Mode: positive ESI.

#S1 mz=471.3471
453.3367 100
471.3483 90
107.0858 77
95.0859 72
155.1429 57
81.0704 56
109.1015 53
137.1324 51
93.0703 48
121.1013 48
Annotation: Composition C30H47O4+; not identified further. Confidence 0.99. Observed at 5.1 min.

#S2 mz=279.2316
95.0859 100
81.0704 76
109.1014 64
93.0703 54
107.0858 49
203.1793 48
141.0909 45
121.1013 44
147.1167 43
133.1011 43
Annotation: Fragments: 95.0859 C7H11+, 81.0704 C6H9+. Composition C18H31O2+; not identified further. Likely class: Fatty Acyls. Confidence 1.00. Observed at 5.1 min.

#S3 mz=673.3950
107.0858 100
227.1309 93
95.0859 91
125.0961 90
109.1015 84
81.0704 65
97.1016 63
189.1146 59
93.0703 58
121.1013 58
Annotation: Main product ions: 109.1015 C8H13+, 107.0858 C8H11+, 95.0859 C7H11+, 81.0704 C6H9+. Composition C38H57O10+; not identified further. Confidence 0.97. Observed at 5.1 min.

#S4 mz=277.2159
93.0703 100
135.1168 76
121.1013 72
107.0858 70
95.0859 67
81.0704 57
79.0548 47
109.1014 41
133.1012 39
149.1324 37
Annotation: Not annotated. Observed at 5.1 min.

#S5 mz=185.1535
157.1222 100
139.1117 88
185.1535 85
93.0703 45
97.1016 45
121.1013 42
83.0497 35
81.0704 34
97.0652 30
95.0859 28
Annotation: Assigned ions: 157.1222 C9H17O2+, 139.1117 C9H15O+, 97.1016 C7H13+, 93.0703 C7H9+, 83.0497 C5H7O+, 81.0704 C6H9+. Composition C11H21O2+; not identified further. Confidence 0.99. Observed at 5.1 min.

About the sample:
Listed for the study as a whole: Homo sapiens, environmental samples
Mass spectrometer: Orbitrap (Q-Exactive)
Preparation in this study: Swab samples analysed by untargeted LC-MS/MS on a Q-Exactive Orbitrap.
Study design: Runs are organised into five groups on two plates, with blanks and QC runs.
Material: swab
